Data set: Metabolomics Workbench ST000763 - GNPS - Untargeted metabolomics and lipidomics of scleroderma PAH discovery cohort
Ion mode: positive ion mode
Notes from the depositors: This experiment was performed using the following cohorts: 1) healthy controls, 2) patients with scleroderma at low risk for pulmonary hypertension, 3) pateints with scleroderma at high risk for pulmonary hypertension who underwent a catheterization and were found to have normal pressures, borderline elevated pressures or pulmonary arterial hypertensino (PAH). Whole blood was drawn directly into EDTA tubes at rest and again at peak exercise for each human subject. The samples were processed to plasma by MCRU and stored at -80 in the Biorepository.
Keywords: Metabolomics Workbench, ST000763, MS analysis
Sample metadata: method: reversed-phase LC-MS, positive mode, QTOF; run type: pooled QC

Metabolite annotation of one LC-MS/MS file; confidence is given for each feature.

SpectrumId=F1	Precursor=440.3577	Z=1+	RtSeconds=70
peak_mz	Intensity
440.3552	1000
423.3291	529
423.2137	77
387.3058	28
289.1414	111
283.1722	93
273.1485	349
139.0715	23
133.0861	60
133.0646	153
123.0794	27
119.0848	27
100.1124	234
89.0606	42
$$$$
Composition C22H50NO7+; not identified further.
Peak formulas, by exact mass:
- 89.0606 C4H9O2+
- 119.0848 C9H11+
- 123.0794 C8H11O+
- 133.0646 C9H9O+
- 133.0861 C6H13O3+
- 423.3291 C22H47O7+
- 440.3552 precursor

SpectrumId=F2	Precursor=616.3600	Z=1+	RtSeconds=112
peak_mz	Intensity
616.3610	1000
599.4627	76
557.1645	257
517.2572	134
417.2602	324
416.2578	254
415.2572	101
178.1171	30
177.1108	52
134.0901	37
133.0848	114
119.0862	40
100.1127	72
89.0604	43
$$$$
Composition C29H56NNaO9P+; not identified further. This ion alone may not settle the call.
Peak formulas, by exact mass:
- 89.0604 C4H9O2+
- 100.1127 C6H14N+
- 119.0862 C9H11+
- 133.0848 C6H13O3+
- 177.1108 C8H17O4+
- 415.2572 C20H41NaO5P+
- 416.2578 C21H39NO5P+
- 616.3610 precursor

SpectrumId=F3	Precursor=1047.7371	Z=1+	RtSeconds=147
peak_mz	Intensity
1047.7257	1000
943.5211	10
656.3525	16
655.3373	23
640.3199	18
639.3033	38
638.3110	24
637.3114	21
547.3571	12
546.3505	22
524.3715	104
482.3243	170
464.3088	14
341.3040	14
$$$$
Composition C52H109N2O14P2+; not identified further.
Peak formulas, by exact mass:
- 341.3040 C21H41O3+
- 637.3114 C26H55O13P2+
- 639.3033 C24H53N2O13P2+
- 640.3199 C25H56NO13P2+
- 655.3373 C25H57N2O13P2+
- 656.3525 C26H60NO13P2+
- 1047.7257 precursor

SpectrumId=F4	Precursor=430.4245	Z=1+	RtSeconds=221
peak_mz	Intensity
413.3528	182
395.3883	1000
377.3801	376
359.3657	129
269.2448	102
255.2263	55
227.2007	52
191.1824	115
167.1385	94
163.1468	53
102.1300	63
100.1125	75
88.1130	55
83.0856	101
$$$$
Likely formula C26H52O3 ([M+NH4]+, ion C26H56NO3+).
Peak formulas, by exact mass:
- 83.0856 C6H11+
- 163.1468 C12H19+
- 227.2007 C14H27O2+
- 359.3657 C26H47+
- 377.3801 C26H49O+
- 395.3883 C26H51O2+
Ranked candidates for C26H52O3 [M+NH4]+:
- 0.05 16-hydroxyhexacosanoic acid, CCCCCCCCCCC(O)CCCCCCCCCCCCCCC(=O)O
- 0.04 17-hydroxyhexacosanoic acid, CCCCCCCCCC(O)CCCCCCCCCCCCCCCC(=O)O
- 0.04 15-hydroxyhexacosanoic acid, CCCCCCCCCCCC(O)CCCCCCCCCCCCCC(=O)O
- 0.04 14-hydroxyhexacosanoic acid, CCCCCCCCCCCCC(O)CCCCCCCCCCCCC(=O)O
- 0.04 20-hydroxyhexacosanoic acid, CCCCCCC(O)CCCCCCCCCCCCCCCCCCC(=O)O
- 0.79 something else

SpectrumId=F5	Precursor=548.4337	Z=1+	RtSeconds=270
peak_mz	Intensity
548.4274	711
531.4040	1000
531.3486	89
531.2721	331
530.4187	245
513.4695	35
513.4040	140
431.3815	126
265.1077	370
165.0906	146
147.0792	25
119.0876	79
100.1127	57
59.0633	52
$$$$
Composition C33H58NO5+; not identified further.
Peak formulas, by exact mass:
- 165.0906 C10H13O2+
- 265.1077 C14H17O5+
- 530.4187 C33H56NO4+
- 531.4040 C33H55O5+
- 548.4274 precursor

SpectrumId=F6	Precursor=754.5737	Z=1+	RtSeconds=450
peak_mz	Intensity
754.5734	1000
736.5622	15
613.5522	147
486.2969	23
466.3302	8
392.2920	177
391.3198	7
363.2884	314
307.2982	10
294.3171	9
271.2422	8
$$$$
Composition C43H81NO7P+; not identified further.
Peak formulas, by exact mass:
- 363.2884 C23H39O3+
- 486.2969 C25H45NO6P+
- 613.5522 C41H73O3+
- 736.5622 C43H79NO6P+
- 754.5734 precursor

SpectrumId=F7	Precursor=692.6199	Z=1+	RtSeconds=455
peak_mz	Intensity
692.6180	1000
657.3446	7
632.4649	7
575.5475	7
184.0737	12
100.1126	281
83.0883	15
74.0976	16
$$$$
Composition C43H82NO5+; not identified further.
Peak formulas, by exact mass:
- 74.0976 C4H12N+
- 100.1126 C6H14N+
- 692.6180 precursor

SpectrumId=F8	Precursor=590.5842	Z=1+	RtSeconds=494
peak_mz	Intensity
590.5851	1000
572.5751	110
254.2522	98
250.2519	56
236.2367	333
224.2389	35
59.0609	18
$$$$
Composition C39H76NO2+; not identified further.
Peak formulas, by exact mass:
- 236.2367 C16H30N+
- 250.2519 C17H32N+
- 572.5751 C39H74NO+
- 590.5851 precursor

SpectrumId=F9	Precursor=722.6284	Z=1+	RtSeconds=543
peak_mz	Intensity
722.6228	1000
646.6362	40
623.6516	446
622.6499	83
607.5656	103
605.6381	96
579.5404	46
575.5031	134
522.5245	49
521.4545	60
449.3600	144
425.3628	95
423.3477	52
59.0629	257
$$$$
[M+NH4]+ of TG 41:2, C44H80O6 (rule-based lipid annotation). Sum composition; the individual chains are not resolved.
Peak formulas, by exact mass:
- 423.3477 C26H47O4+
- 425.3628 C26H49O4+
- 449.3600 C28H49O4+
- 521.4545 C33H61O4+
- 522.5245 C34H68NO2+
- 575.5031 C37H67O4+
- 607.5656 C39H75O4+
- 622.6499 C41H84NO2+
- 722.6228 precursor

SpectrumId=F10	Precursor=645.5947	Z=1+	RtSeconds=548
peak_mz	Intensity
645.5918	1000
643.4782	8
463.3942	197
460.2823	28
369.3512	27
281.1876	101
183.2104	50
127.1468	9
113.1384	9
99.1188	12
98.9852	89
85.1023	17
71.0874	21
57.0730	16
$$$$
Likely formula C39H81O4P ([M+H]+, ion C39H82O4P+).
Peak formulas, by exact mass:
- 85.1023 C6H13+
- 98.9852 H4O4P+
- 127.1468 C9H19+
- 183.2104 C13H27+
- 281.1876 C13H30O4P+
- 463.3942 C26H56O4P+
- 645.5918 precursor
Ranked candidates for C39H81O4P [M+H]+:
- 0.13 tritridecyl phosphate, CCCCCCCCCCCCCOP(=O)(OCCCCCCCCCCCCC)OCCCCCCCCCCCCC
- 0.11 tris(11-methyldodecyl) phosphate, CC(C)CCCCCCCCCCOP(=O)(OCCCCCCCCCCC(C)C)OCCCCCCCCCCC(C)C
- 0.11 tris(10,10-dimethylundecyl) phosphate, CC(C)(C)CCCCCCCCCOP(=O)(OCCCCCCCCCC(C)(C)C)OCCCCCCCCCC(C)(C)C
- 0.04 tris(2,3,3-trimethyldecan-2-yl) phosphate, CCCCCCCC(C)(C)C(C)(C)OP(=O)(OC(C)(C)C(C)(C)CCCCCCC)OC(C)(C)C(C)(C)CCCCCCC
- 0.61 something else

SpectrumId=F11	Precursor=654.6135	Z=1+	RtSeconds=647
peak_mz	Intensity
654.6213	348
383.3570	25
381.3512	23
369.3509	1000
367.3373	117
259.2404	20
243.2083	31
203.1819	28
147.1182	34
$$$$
[M+NH4]+ of CE 17:1, C44H76O2.
Peak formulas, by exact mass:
- 367.3373 C27H43+
- 369.3509 C27H45+
- 654.6213 precursor

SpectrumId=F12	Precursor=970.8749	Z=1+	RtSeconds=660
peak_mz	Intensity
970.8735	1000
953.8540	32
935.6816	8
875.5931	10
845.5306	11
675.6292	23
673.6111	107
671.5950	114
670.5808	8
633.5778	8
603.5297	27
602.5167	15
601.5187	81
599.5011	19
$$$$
Lipid: TG 59:4 (C62H112O6, [M+NH4]+). Sum composition; the individual chains are not resolved.
Peak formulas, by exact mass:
- 599.5011 C39H67O4+
- 601.5187 C39H69O4+
- 602.5167 C38H68NO4+
- 603.5297 C39H71O4+
- 633.5778 C41H77O4+
- 670.5808 C43H76NO4+
- 671.5950 C44H79O4+
- 673.6111 C44H81O4+
- 675.6292 C44H83O4+
- 953.8540 C62H113O6+
- 970.8735 precursor
